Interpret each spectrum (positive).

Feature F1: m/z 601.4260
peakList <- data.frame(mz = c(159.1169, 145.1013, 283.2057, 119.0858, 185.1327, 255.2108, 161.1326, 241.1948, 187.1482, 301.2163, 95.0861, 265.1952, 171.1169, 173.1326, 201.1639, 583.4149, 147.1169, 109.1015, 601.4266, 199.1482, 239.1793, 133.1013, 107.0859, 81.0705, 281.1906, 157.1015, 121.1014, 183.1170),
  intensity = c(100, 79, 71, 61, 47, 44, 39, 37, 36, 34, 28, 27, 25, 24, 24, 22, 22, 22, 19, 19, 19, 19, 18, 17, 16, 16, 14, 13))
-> The ion is C40H57O4+. RT 6.2 min.
Peaks: 81.0705 C6H9+; 95.0861 C7H11+; 107.0859 C8H11+; 109.1015 C8H13+; 119.0858 C9H11+; 121.1014 C9H13+; 133.1013 C10H13+; 145.1013 C11H13+; 147.1169 C11H15+; 157.1015 C12H13+; 159.1169 C12H15+; 161.1326 C12H17+; 171.1169 C13H15+; 173.1326 C13H17+; 183.1170 C14H15+; 185.1327 C14H17+; 187.1482 C14H19+; 199.1482 C15H19+; 201.1639 C15H21+; 239.1793 C18H23+; 241.1948 C18H25+; 255.2108 C19H27+; 265.1952 C20H25+; 281.1906 C20H25O+; 283.2057 C20H27O+; 301.2163 C20H29O2+; 583.4149 C40H55O3+ loss of H2O; 601.4266 precursor

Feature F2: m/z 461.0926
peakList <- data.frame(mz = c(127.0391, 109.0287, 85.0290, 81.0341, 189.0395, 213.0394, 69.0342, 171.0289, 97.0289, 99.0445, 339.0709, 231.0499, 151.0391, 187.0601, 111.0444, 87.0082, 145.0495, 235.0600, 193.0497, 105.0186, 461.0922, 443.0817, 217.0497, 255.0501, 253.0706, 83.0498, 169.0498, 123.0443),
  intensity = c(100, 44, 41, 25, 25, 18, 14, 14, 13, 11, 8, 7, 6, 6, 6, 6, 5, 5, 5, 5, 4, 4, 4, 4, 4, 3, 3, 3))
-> Best ion formula, uncertain: C18H21O14+. RT 5.5 min.
Peaks: 69.0342 C4H5O+; 81.0341 C5H5O+; 85.0290 C4H5O2+; 87.0082 C3H3O3+; 97.0289 C5H5O2+; 99.0445 C5H7O2+; 105.0186 C3H5O4+; 109.0287 C6H5O2+; 111.0444 C6H7O2+; 127.0391 C6H7O3+; 145.0495 C6H9O4+; 151.0391 C8H7O3+; 171.0289 C7H7O5+; 187.0601 C8H11O5+; 189.0395 C7H9O6+; 193.0497 C10H9O4+; 213.0394 C9H9O6+; 217.0497 C12H9O4+; 231.0499 C9H11O7+; 235.0600 C12H11O5+; 339.0709 C15H15O9+; 443.0817 C18H19O13+ loss of H2O; 461.0922 precursor

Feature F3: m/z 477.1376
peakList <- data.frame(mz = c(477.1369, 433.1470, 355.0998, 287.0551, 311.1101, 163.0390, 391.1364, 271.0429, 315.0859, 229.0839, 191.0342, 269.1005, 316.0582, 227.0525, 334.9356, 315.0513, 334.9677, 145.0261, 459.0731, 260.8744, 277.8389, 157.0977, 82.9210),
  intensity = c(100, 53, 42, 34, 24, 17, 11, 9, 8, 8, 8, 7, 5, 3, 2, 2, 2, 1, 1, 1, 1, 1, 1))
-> Likely formula C21H26O11 ([M+Na]+, ion C21H26NaO11+). RT 5.7 min.
Structure candidates for C21H26O11 [M+Na]+, most likely first: CC(=CCOC(=O)c1ccccc1)COC1OC(COC(=O)CC(=O)O)C(O)C(O)C1O (in silico), p=0.15; something else, p=0.85
Peaks: 163.0390 C9H7O3+; 191.0342 C10H7O4+; 227.0525 C8H12NaO6+; 229.0839 C12H14NaO3+; 269.1005 C11H18NaO6+; 271.0429 C9H12NaO8+; 287.0551 C15H11O6+; 311.1101 C13H20NaO7+; 315.0859 C17H15O6+; 355.0998 C14H20NaO9+; 391.1364 C18H24NaO8+ loss of C3H2O3; 433.1470 C20H26NaO9+ loss of CO2; 477.1369 precursor

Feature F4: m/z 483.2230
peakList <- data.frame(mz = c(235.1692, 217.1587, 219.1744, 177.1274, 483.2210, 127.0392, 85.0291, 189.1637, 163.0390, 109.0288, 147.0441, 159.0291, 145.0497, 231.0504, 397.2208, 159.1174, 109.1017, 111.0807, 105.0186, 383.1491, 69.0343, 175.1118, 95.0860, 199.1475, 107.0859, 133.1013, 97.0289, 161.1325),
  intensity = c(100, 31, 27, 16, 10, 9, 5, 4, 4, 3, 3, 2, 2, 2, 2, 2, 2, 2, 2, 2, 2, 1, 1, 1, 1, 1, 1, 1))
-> The ion is C24H35O10+. Class: Prenol lipids. RT 5.5 min.
Peaks: 85.0291 C4H5O2+; 127.0392 C6H7O3+; 177.1274 C12H17O+; 189.1637 C14H21+; 217.1587 C15H21O+; 219.1744 C15H23O+; 235.1692 C15H23O2+; 483.2210 precursor

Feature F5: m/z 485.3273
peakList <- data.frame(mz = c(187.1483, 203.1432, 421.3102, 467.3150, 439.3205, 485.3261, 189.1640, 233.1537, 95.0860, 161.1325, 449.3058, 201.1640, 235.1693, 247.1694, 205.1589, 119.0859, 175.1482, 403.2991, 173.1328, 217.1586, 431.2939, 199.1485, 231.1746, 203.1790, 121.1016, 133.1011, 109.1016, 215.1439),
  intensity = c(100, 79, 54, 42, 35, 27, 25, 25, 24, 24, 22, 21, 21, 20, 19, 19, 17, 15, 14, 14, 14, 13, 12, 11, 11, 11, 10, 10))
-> The ion is C30H45O5+. RT 6.5 min.
Peaks: 95.0860 C7H11+; 109.1016 C8H13+; 119.0859 C9H11+; 121.1016 C9H13+; 133.1011 C10H13+; 161.1325 C12H17+; 173.1328 C13H17+; 175.1482 C13H19+; 187.1483 C14H19+; 189.1640 C14H21+; 199.1485 C15H19+; 201.1640 C15H21+; 203.1432 C14H19O+; 203.1790 C15H23+; 205.1589 C14H21O+; 215.1439 C15H19O+; 217.1586 C15H21O+; 231.1746 C16H23O+; 233.1537 C15H21O2+; 235.1693 C15H23O2+; 247.1694 C16H23O2+; 403.2991 C29H39O+ loss of CH6O4; 421.3102 C29H41O2+ loss of CH2O2 + H2O; 431.2939 C30H39O2+ loss of 3 H2O; 439.3205 C29H43O3+ loss of CH2O2; 449.3058 C30H41O3+ loss of 2 H2O; 467.3150 C30H43O4+ loss of H2O; 485.3261 precursor

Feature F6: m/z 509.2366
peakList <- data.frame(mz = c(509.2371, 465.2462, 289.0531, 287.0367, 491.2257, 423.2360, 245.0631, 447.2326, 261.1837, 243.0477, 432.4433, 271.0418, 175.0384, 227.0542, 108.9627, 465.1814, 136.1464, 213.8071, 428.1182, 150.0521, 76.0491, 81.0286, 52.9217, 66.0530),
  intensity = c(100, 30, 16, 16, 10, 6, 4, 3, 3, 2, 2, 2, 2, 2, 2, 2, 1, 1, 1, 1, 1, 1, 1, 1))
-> Likely formula C24H38O10 ([M+Na]+, ion C24H38NaO10+). RT 6.5 min.
Peaks: 175.0384 C10H7O3+; 243.0477 C8H12NaO7+; 245.0631 C8H14NaO7+; 261.1837 C15H26NaO2+; 271.0418 C9H12NaO8+; 287.0367 C9H12NaO9+; 289.0531 C9H14NaO9+; 423.2360 C21H36NaO7+ loss of C3H2O3; 465.2462 C23H38NaO8+ loss of CO2; 491.2257 C24H36NaO9+ loss of H2O; 509.2371 precursor

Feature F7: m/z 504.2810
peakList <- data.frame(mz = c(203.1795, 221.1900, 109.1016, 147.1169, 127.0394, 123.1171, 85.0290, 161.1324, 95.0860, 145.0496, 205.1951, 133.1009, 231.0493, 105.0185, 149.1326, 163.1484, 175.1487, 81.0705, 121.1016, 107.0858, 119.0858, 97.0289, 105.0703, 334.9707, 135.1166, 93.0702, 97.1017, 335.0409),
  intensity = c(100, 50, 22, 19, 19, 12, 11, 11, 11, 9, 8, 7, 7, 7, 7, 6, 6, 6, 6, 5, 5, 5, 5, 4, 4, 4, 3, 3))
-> Likely formula C24H38O10 ([M+NH4]+, ion C24H42NO10+). RT 6.2 min.
Peaks: 81.0705 C6H9+; 85.0290 C4H5O2+; 95.0860 C7H11+; 97.0289 C5H5O2+; 105.0185 C3H5O4+; 105.0703 C8H9+; 107.0858 C8H11+; 109.1016 C8H13+; 119.0858 C9H11+; 121.1016 C9H13+; 123.1171 C9H15+; 127.0394 C6H7O3+; 133.1009 C10H13+; 135.1166 C10H15+; 145.0496 C6H9O4+; 147.1169 C11H15+; 149.1326 C11H17+; 161.1324 C12H17+; 163.1484 C12H19+; 175.1487 C13H19+; 203.1795 C15H23+; 205.1951 C15H25+; 221.1900 C15H25O+; 231.0493 C9H11O7+

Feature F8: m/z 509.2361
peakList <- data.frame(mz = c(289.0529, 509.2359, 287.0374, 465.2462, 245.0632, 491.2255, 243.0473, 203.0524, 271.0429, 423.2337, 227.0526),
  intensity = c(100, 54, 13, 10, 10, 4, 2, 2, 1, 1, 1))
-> Likely formula C24H38O10 ([M+Na]+, ion C24H38NaO10+). RT 5.9 min.
Peaks: 245.0632 C8H14NaO7+; 287.0374 C9H12NaO9+; 289.0529 C9H14NaO9+; 465.2462 C23H38NaO8+ loss of CO2; 491.2255 C24H36NaO9+ loss of H2O; 509.2359 precursor

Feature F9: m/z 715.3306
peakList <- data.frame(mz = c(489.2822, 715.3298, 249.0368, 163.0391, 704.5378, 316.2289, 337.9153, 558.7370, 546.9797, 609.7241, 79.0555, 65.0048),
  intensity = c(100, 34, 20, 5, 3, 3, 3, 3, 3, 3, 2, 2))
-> No confident match or formula. RT 6.0 min.

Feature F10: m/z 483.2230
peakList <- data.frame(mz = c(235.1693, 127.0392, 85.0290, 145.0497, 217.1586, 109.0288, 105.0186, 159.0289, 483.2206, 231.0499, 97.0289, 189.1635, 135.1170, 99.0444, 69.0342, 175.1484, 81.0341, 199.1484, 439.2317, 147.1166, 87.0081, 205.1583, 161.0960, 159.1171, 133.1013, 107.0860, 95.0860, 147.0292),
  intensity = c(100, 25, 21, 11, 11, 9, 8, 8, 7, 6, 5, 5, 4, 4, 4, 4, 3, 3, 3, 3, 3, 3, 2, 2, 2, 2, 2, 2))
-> The ion is C24H35O10+. Class: Prenol lipids. RT 6.1 min.
Peaks: 85.0290 C4H5O2+; 97.0289 C5H5O2+; 99.0444 C5H7O2+; 105.0186 C3H5O4+; 109.0288 C6H5O2+; 127.0392 C6H7O3+; 135.1170 C10H15+; 145.0497 C6H9O4+; 159.0289 C6H7O5+; 189.1635 C14H21+; 217.1586 C15H21O+; 231.0499 C9H11O7+; 235.1693 C15H23O2+; 483.2206 precursor

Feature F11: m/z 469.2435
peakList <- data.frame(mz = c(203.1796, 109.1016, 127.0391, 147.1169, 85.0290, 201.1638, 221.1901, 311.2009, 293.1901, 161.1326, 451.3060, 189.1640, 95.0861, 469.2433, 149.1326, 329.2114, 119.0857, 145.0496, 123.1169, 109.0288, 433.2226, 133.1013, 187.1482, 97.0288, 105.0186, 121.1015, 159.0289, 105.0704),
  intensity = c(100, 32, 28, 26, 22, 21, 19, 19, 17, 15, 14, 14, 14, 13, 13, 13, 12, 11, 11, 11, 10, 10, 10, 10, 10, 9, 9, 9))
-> The ion is C24H37O9+. RT 5.6 min.
Peaks: 85.0290 C4H5O2+; 95.0861 C7H11+; 97.0288 C5H5O2+; 105.0186 C3H5O4+; 105.0704 C8H9+; 109.0288 C6H5O2+; 109.1016 C8H13+; 119.0857 C9H11+; 121.1015 C9H13+; 123.1169 C9H15+; 127.0391 C6H7O3+; 133.1013 C10H13+; 145.0496 C6H9O4+; 147.1169 C11H15+; 149.1326 C11H17+; 159.0289 C6H7O5+; 161.1326 C12H17+; 187.1482 C14H19+; 189.1640 C14H21+; 201.1638 C15H21+; 203.1796 C15H23+; 221.1901 C15H25O+; 293.1901 C21H25O+; 311.2009 C21H27O2+; 329.2114 C21H29O3+; 433.2226 C24H33O7+ loss of 2 H2O; 469.2433 precursor

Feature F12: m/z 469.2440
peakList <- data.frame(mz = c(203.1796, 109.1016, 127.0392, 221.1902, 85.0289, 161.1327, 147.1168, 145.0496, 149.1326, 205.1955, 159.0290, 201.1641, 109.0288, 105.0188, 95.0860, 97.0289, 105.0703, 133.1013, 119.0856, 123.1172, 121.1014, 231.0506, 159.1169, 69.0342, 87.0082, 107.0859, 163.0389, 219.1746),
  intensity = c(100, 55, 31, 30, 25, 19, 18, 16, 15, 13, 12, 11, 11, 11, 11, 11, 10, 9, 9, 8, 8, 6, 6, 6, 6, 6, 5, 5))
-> The ion is C24H37O9+. RT 6.0 min.
Peaks: 69.0342 C4H5O+; 85.0289 C4H5O2+; 87.0082 C3H3O3+; 95.0860 C7H11+; 97.0289 C5H5O2+; 105.0188 C3H5O4+; 105.0703 C8H9+; 107.0859 C8H11+; 109.0288 C6H5O2+; 109.1016 C8H13+; 119.0856 C9H11+; 121.1014 C9H13+; 123.1172 C9H15+; 127.0392 C6H7O3+; 133.1013 C10H13+; 145.0496 C6H9O4+; 147.1168 C11H15+; 149.1326 C11H17+; 159.0290 C6H7O5+; 159.1169 C12H15+; 161.1327 C12H17+; 163.0389 C9H7O3+; 201.1641 C15H21+; 203.1796 C15H23+; 205.1955 C15H25+; 219.1746 C15H23O+; 221.1902 C15H25O+; 231.0506 C9H11O7+

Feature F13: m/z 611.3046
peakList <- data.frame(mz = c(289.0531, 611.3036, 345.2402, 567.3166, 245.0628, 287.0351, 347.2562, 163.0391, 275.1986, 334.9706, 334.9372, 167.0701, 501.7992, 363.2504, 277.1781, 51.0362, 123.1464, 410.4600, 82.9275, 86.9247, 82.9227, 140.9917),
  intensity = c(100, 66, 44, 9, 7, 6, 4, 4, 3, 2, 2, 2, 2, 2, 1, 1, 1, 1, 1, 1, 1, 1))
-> Likely formula C29H48O12 ([M+Na]+, ion C29H48NaO12+). Class: Prenol lipids. RT 5.7 min.
Peaks: 245.0628 C8H14NaO7+; 289.0531 C9H14NaO9+; 345.2402 C20H34NaO3+; 347.2562 C20H36NaO3+; 567.3166 C28H48NaO10+ loss of CO2; 611.3036 precursor

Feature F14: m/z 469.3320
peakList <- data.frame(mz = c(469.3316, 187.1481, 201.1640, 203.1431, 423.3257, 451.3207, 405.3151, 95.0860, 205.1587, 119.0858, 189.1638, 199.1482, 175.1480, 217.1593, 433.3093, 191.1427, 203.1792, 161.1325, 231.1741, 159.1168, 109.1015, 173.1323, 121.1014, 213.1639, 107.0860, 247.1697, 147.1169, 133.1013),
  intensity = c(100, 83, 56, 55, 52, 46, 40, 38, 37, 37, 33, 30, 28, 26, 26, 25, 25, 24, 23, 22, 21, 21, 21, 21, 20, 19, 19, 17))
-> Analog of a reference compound (C=C(C)C1CCC2(C(=O)O)CCC3(C)C(CCC4C5(C)CCC(=O)C(C)(C)C5C(O)CC43C)C12); mass difference -2.0157, -H2. 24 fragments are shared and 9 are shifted. Formula C30H44O4, [M+H]+. The scaffold is a hypothesis. RT 6.0 min.
Peaks: 95.0860 C7H11+; 107.0860 C8H11+; 109.1015 C8H13+; 119.0858 C9H11+; 121.1014 C9H13+; 133.1013 C10H13+; 147.1169 C11H15+; 159.1168 C12H15+; 161.1325 C12H17+; 173.1323 C13H17+; 175.1480 C13H19+; 187.1481 C14H19+; 189.1638 C14H21+; 191.1427 C13H19O+; 199.1482 C15H19+; 201.1640 C15H21+; 203.1431 C14H19O+; 203.1792 C15H23+; 205.1587 C14H21O+; 213.1639 C16H21+; 217.1593 C15H21O+; 231.1741 C16H23O+; 405.3151 C29H41O+ loss of CH2O2 + H2O; 433.3093 C30H41O2+ loss of 2 H2O; 451.3207 C30H43O3+ loss of H2O; 469.3316 precursor

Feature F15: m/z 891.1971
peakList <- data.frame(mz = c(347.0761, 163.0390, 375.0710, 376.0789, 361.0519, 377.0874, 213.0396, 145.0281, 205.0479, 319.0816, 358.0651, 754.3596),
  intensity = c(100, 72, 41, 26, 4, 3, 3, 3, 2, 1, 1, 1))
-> No annotation. RT 6.1 min.

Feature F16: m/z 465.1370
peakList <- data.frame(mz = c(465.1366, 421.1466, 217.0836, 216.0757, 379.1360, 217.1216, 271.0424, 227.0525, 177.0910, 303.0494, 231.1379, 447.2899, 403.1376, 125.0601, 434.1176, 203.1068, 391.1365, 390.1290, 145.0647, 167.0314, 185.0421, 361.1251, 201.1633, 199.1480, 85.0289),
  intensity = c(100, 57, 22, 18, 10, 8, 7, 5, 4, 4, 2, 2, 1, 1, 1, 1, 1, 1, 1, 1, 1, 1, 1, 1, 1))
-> Likely formula C20H26O11 ([M+Na]+, ion C20H26NaO11+). RT 5.5 min.
Structure candidates for C20H26O11 [M+Na]+, most likely first: CC=Cc1cc(OC)c(OC2OC(COC(=O)CC(=O)O)C(O)C(O)C2O)c(OC)c1 (in silico), p=0.18; something else, p=0.82
Peaks: 177.0910 C11H13O2+; 216.0757 C11H13NaO3+•; 217.0836 C11H14NaO3+; 217.1216 C14H17O2+; 227.0525 C8H12NaO6+; 271.0424 C9H12NaO8+; 379.1360 C17H24NaO8+ loss of C3H2O3; 421.1466 C19H26NaO9+ loss of CO2; 465.1366 precursor

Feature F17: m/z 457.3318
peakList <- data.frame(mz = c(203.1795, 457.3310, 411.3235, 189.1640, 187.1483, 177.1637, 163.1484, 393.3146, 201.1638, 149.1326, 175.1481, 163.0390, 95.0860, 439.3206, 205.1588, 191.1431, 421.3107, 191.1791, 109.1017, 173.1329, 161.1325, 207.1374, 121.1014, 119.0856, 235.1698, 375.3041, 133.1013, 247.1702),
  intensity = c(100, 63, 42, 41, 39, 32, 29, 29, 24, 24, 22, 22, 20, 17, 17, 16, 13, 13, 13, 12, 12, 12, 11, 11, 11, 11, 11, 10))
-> The ion is C29H45O4+. Class: Prenol lipids. RT 5.7 min.
Peaks: 95.0860 C7H11+; 109.1017 C8H13+; 119.0856 C9H11+; 121.1014 C9H13+; 133.1013 C10H13+; 149.1326 C11H17+; 161.1325 C12H17+; 163.0390 C9H7O3+; 163.1484 C12H19+; 173.1329 C13H17+; 175.1481 C13H19+; 177.1637 C13H21+; 187.1483 C14H19+; 189.1640 C14H21+; 191.1431 C13H19O+; 191.1791 C14H23+; 201.1638 C15H21+; 203.1795 C15H23+; 205.1588 C14H21O+; 207.1374 C13H19O2+; 235.1698 C15H23O2+; 247.1702 C16H23O2+; 375.3041 C28H39+ loss of CH6O4; 393.3146 C28H41O+ loss of CH2O2 + H2O; 421.3107 C29H41O2+ loss of 2 H2O; 439.3206 C29H43O3+ loss of H2O; 457.3310 precursor

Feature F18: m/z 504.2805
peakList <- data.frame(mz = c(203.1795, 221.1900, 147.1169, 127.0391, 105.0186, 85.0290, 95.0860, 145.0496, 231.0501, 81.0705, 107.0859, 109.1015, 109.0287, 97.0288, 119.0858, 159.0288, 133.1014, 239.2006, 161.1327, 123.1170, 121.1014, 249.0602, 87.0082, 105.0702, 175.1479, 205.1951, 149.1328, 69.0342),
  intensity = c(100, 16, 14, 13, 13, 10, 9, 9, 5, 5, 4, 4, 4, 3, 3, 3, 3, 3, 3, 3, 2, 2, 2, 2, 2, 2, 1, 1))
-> Likely formula C24H38O10 ([M+NH4]+, ion C24H42NO10+). Class: Prenol lipids. RT 5.6 min.
Peaks: 81.0705 C6H9+; 85.0290 C4H5O2+; 95.0860 C7H11+; 105.0186 C3H5O4+; 107.0859 C8H11+; 109.1015 C8H13+; 127.0391 C6H7O3+; 145.0496 C6H9O4+; 147.1169 C11H15+; 203.1795 C15H23+; 221.1900 C15H25O+; 231.0501 C9H11O7+

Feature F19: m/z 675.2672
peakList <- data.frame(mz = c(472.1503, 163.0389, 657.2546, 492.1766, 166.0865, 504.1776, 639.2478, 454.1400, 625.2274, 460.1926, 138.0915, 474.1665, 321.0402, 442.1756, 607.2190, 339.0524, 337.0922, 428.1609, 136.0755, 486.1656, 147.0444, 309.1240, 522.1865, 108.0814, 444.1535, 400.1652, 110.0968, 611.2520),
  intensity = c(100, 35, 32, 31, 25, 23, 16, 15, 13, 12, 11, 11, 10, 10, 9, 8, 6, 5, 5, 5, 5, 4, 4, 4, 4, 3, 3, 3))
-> Likely formula C35H38N4O10 ([M+H]+, ion C35H39N4O10+). Class: Tetrapyrroles and derivatives. RT 5.6 min.
Peaks: 136.0755 C8H10NO+; 138.0915 C8H12NO+; 147.0444 C9H7O2+; 163.0389 C9H7O3+; 166.0865 C9H12NO2+; 309.1240 C18H17N2O3+; 337.0922 C16H17O8+; 428.1609 C25H22N3O4+; 442.1756 C26H24N3O4+; 454.1400 C26H20N3O5+; 472.1503 C26H22N3O6+; 474.1665 C26H24N3O6+; 486.1656 C27H24N3O6+; 492.1766 C26H26N3O7+; 504.1776 C27H26N3O7+; 607.2190 C34H31N4O7+ loss of CH8O3; 639.2478 C35H35N4O8+ loss of 2 H2O; 657.2546 C35H37N4O9+ loss of H2O

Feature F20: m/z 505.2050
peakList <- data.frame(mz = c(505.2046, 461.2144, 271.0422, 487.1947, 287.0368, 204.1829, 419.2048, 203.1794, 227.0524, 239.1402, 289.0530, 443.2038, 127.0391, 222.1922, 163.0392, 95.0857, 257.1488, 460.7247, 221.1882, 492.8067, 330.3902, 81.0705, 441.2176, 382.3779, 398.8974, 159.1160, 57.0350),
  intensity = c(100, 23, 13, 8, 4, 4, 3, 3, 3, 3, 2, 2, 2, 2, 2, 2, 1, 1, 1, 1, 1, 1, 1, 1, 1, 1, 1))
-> Likely formula C24H34O10 ([M+Na]+, ion C24H34NaO10+). RT 6.1 min.
Peaks: 81.0705 C6H9+; 95.0857 C7H11+; 127.0391 C6H7O3+; 163.0392 C9H7O3+; 203.1794 C15H23+; 221.1882 C13H26NaO+; 227.0524 C8H12NaO6+; 239.1402 C15H20NaO+; 271.0422 C9H12NaO8+; 287.0368 C9H12NaO9+; 289.0530 C9H14NaO9+; 419.2048 C21H32NaO7+ loss of C3H2O3; 443.2038 C23H32NaO7+ loss of CH2O3; 461.2144 C23H34NaO8+ loss of CO2; 487.1947 C24H32NaO9+ loss of H2O; 505.2046 precursor

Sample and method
Species: Euthamia graminifolia
MS platform: Orbitrap Fusion
Sample metadata: setting: botanical garden, adult live plants; material: flower
Data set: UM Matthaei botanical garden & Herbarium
